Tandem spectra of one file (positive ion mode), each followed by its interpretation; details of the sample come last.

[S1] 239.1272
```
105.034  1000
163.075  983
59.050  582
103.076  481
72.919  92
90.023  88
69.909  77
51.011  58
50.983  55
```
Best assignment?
C13H19O4+; most likely C13H18O4 as [M+H]+. No structure assigned. (p = 0.97). Eluted at 13.9 min.
Structure candidates for C13H18O4 [M+H]+, most likely first: 2-[2-(2-methoxyethoxy)ethoxy]-1-phenylethanone, COCCOCCOCC(=O)c1ccccc1 (0.14); 1-(2-hydroxypropoxy)propan-2-yl benzoate, CC(O)COCC(C)OC(=O)c1ccccc1 (0.09); something else (0.77)
Assigned peaks: 163.075 C10H11O2+ (C3H8O2 lost); 105.034 C7H5O+ (C6H14O3 lost); 103.076 C5H11O2+ (C8H8O2 lost); 59.050 C3H7O+ (C10H12O3 lost)

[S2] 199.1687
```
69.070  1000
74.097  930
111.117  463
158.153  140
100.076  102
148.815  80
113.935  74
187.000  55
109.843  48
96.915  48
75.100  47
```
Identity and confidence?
C12H23O2+; most likely C12H22O2 as [M+H]+. No structure assigned. (p = 0.96). Eluted at 13.9 min.
Assigned peaks: 111.117 C8H15+ (C4H8O2 lost); 69.070 C5H9+ (C7H14O2 lost)

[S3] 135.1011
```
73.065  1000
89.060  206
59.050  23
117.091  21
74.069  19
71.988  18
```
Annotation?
The ion is C6H15O3+. (p = 1.00). Eluted at 14.0 min.
Assigned peaks: 89.060 C4H9O2+ (C2H6O lost); 73.065 C4H9O+ (C2H6O2 lost)

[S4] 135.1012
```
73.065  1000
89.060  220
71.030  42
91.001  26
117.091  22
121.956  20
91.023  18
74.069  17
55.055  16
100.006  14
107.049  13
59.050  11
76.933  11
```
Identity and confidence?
The ion is C6H15O3+. Likely class: Organooxygen compounds. (p = 1.00). Eluted at 14.2 min.
Assigned peaks: 89.060 C4H9O2+ (C2H6O lost); 73.065 C4H9O+ (C2H6O2 lost)

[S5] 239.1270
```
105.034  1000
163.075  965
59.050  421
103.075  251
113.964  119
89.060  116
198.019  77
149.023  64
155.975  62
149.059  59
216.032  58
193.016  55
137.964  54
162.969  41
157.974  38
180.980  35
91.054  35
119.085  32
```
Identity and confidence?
C13H19O4+; most likely C13H18O4 as [M+H]+. No structure assigned. (p = 0.97). Eluted at 14.3 min.
Structure candidates for C13H18O4 [M+H]+, most likely first: 2-[2-(2-methoxyethoxy)ethoxy]-1-phenylethanone, COCCOCCOCC(=O)c1ccccc1 (0.14); 1-(2-hydroxypropoxy)propan-2-yl benzoate, CC(O)COCC(C)OC(=O)c1ccccc1 (0.09); something else (0.77)
Assigned peaks: 163.075 C10H11O2+ (C3H8O2 lost); 149.059 C9H9O2+ (C4H10O2 lost); 105.034 C7H5O+ (C6H14O3 lost); 103.075 C5H11O2+ (C8H8O2 lost); 89.060 C4H9O2+ (C9H10O2 lost); 59.050 C3H7O+ (C10H12O3 lost)

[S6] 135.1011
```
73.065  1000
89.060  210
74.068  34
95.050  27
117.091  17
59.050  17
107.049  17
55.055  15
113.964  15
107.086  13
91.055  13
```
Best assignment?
The ion is C6H15O3+. (p = 1.00). Eluted at 14.3 min.
Assigned peaks: 89.060 C4H9O2+ (C2H6O lost); 73.065 C4H9O+ (C2H6O2 lost)

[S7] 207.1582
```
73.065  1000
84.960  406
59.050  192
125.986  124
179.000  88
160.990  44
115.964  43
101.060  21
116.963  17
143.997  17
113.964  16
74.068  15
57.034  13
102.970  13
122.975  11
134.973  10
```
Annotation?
C10H23O4+; most likely C10H22O4 as [M+H]+. No structure assigned. (p = 0.93). Eluted at 14.3 min.
Structure candidates for C10H22O4 [M+H]+, most likely first: COCC(C)OCC(C)OCC(C)O (0.29); 2-[2-(2-methoxypropoxy)propoxy]propan-1-ol, COC(C)COC(C)COC(C)CO (0.11); 2-[1-(1-methoxypropan-2-yloxy)propan-2-yloxy]propan-1-ol, COCC(C)OCC(C)OC(C)CO (0.04); 1-[1-(2-methoxypropoxy)propan-2-yloxy]propan-2-ol, COC(C)COCC(C)OCC(C)O (0.04); something else (0.52)
Assigned peaks: 73.065 C4H9O+ (C6H14O3 lost); 59.050 C3H7O+ (C7H16O3 lost)

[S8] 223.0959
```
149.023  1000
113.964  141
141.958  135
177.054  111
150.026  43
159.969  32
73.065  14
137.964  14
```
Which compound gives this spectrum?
C12H14O4, seen as [M+H]+; assigned to Diethyl phthalate, CCOC(=O)c1ccccc1C(=O)OCC. (p = 0.95). Eluted at 14.5 min.
Structure candidates for C12H14O4 [M+H]+, most likely first: Diethyl phthalate, CCOC(=O)c1ccccc1C(=O)OCC (0.95); something else (0.05)
Assigned peaks: 177.054 C10H9O3+ (C2H6O lost); 149.023 C8H5O3+ (C4H10O lost)

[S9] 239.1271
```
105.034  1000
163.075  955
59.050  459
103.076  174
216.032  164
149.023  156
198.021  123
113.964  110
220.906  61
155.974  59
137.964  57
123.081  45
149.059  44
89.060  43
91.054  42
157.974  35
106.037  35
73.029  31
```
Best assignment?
C13H19O4+; most likely C13H18O4 as [M+H]+. No structure assigned. (p = 0.96). Eluted at 14.5 min.
Structure candidates for C13H18O4 [M+H]+, most likely first: 2-[2-(2-methoxyethoxy)ethoxy]-1-phenylethanone, COCCOCCOCC(=O)c1ccccc1 (0.14); 1-(2-hydroxypropoxy)propan-2-yl benzoate, CC(O)COCC(C)OC(=O)c1ccccc1 (0.09); something else (0.77)
Assigned peaks: 163.075 C10H11O2+ (C3H8O2 lost); 149.059 C9H9O2+ (C4H10O2 lost); 123.081 C8H11O+ (C5H8O3 lost); 105.034 C7H5O+ (C6H14O3 lost); 103.076 C5H11O2+ (C8H8O2 lost); 91.054 C7H7+ (C6H12O4 lost); 89.060 C4H9O2+ (C9H10O2 lost); 59.050 C3H7O+ (C10H12O3 lost)

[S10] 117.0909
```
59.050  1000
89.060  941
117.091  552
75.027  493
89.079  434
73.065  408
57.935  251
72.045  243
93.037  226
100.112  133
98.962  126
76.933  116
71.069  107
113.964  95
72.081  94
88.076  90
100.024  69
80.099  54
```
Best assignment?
The ion is C6H13O2+. May be an in-source fragment. (p = 0.96). Eluted at 14.5 min.
Assigned peaks: 117.091 C6H13O2+ (precursor); 89.060 C4H9O2+ (C2H4 lost); 73.065 C4H9O+ (C2H4O lost); 59.050 C3H7O+ (C3H6O lost)

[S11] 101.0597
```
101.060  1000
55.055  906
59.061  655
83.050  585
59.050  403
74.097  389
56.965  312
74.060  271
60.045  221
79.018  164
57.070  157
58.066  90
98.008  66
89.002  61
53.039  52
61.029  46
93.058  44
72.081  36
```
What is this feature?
The ion is C5H9O2+. Likely class: Lactones. May be an in-source fragment. (p = 1.00). Eluted at 14.5 min.
Assigned peaks: 101.060 C5H9O2+ (precursor); 83.050 C5H7O+ (H2O lost); 61.029 C2H5O2+ (C3H4 lost); 59.050 C3H7O+ (C2H2O lost); 57.070 C4H9+ (CO2 lost); 55.055 C4H7+ (CH2O2 lost); 53.039 C4H5+ (CH4O2 lost)

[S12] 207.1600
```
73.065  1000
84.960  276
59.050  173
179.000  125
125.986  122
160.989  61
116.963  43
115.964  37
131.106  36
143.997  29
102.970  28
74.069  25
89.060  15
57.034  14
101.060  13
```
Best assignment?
C10H23O4+; most likely C10H22O4 as [M+H]+. No structure assigned. Likely class: Organooxygen compounds. (p = 0.93). Eluted at 14.5 min.
Structure candidates for C10H22O4 [M+H]+, most likely first: COCC(C)OCC(C)OCC(C)O (0.29); 2-[2-(2-methoxypropoxy)propoxy]propan-1-ol, COC(C)COC(C)COC(C)CO (0.11); 2-[1-(1-methoxypropan-2-yloxy)propan-2-yloxy]propan-1-ol, COCC(C)OCC(C)OC(C)CO (0.04); 1-[1-(2-methoxypropoxy)propan-2-yloxy]propan-2-ol, COC(C)COCC(C)OCC(C)O (0.04); something else (0.52)
Assigned peaks: 73.065 C4H9O+ (C6H14O3 lost); 59.050 C3H7O+ (C7H16O3 lost)

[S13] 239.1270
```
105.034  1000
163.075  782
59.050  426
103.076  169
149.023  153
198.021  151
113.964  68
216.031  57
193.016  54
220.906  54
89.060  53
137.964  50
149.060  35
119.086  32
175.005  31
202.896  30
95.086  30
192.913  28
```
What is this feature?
C13H19O4+; most likely C13H18O4 as [M+H]+. No structure assigned. (p = 0.96). Eluted at 14.7 min.
Structure candidates for C13H18O4 [M+H]+, most likely first: 2-[2-(2-methoxyethoxy)ethoxy]-1-phenylethanone, COCCOCCOCC(=O)c1ccccc1 (0.14); 1-(2-hydroxypropoxy)propan-2-yl benzoate, CC(O)COCC(C)OC(=O)c1ccccc1 (0.09); something else (0.77)
Assigned peaks: 163.075 C10H11O2+ (C3H8O2 lost); 105.034 C7H5O+ (C6H14O3 lost); 103.076 C5H11O2+ (C8H8O2 lost); 89.060 C4H9O2+ (C9H10O2 lost); 59.050 C3H7O+ (C10H12O3 lost)

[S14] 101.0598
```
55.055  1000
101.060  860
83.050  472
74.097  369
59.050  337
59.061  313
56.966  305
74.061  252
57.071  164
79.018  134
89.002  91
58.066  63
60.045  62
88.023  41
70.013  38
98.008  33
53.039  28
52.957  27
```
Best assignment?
The ion is C5H9O2+. May be an in-source fragment. (p = 1.00). Eluted at 14.7 min.
Assigned peaks: 101.060 C5H9O2+ (precursor); 83.050 C5H7O+ (H2O lost); 59.050 C3H7O+ (C2H2O lost); 57.071 C4H9+ (CO2 lost); 55.055 C4H7+ (CH2O2 lost)

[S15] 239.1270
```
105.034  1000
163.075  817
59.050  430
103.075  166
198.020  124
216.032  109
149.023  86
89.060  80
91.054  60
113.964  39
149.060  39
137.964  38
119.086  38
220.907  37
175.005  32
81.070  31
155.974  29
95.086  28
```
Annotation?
C13H19O4+; most likely C13H18O4 as [M+H]+. No structure assigned. (p = 0.97). Eluted at 14.9 min.
Structure candidates for C13H18O4 [M+H]+, most likely first: 2-[2-(2-methoxyethoxy)ethoxy]-1-phenylethanone, COCCOCCOCC(=O)c1ccccc1 (0.14); 1-(2-hydroxypropoxy)propan-2-yl benzoate, CC(O)COCC(C)OC(=O)c1ccccc1 (0.09); something else (0.77)
Assigned peaks: 163.075 C10H11O2+ (C3H8O2 lost); 105.034 C7H5O+ (C6H14O3 lost); 103.075 C5H11O2+ (C8H8O2 lost); 91.054 C7H7+ (C6H12O4 lost); 89.060 C4H9O2+ (C9H10O2 lost); 59.050 C3H7O+ (C10H12O3 lost)

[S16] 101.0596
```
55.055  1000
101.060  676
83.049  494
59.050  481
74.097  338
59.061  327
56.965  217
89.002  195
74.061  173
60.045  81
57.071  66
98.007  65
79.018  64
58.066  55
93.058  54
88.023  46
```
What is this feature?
The ion is C5H9O2+. May be an in-source fragment. (p = 1.00). Eluted at 14.9 min.
Assigned peaks: 101.060 C5H9O2+ (precursor); 83.049 C5H7O+ (H2O lost); 59.050 C3H7O+ (C2H2O lost); 57.071 C4H9+ (CO2 lost); 55.055 C4H7+ (CH2O2 lost)

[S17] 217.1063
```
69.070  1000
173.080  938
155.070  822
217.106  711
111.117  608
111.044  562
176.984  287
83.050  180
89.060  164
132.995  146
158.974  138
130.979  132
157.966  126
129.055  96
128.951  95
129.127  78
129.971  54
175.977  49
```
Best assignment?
C10H17O5+; most likely C10H16O5 as [M+H]+. No structure assigned. (p = 0.87). Eluted at 14.9 min.
Structure candidates, most likely first: Lactone G (AA-DEG), O=C1CCCCC(=O)OCCOCCO1 as [M+H]+ (0.30); bis(2-hydroxyethyl) hexanedioate, O=C(CCCCC(=O)OCCO)OCCO as [M+H-H2O]+ (0.10); 6-[2-(2-hydroxyethoxy)ethoxy]-6-oxohexanoic acid, O=C(O)CCCCC(=O)OCCOCCO as [M+H-H2O]+ (0.03); something else (0.57)
Assigned peaks: 217.106 C10H17O5+ (precursor); 173.080 C8H13O4+ (C2H4O lost); 155.070 C8H11O3+ (C2H6O2 lost); 129.127 C8H17O+ (C2O4 lost); 129.055 C6H9O3+ (C4H8O2 lost); 111.117 C8H15+ (C2H2O5 lost); 111.044 C6H7O2+ (C4H10O3 lost); 89.060 C4H9O2+ (C6H8O3 lost); 83.050 C5H7O+ (C5H10O4 lost); 69.070 C5H9+ (C5H8O5 lost)

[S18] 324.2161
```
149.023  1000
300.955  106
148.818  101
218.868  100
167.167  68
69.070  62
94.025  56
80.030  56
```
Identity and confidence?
The ion is C18H30NO4+. (p = 0.97). Eluted at 15.0 min.
Assigned peaks: 149.023 C8H5O3+ (C10H25NO lost); 69.070 C5H9+

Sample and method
Organisms in the study include: Bacteria, Fungi
Acquired on: Q Exactive Plus
Preparation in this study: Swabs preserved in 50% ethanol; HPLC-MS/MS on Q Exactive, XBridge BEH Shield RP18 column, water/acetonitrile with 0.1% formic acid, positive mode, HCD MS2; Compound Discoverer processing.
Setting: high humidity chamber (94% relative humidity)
Material: building material coupon swab
Data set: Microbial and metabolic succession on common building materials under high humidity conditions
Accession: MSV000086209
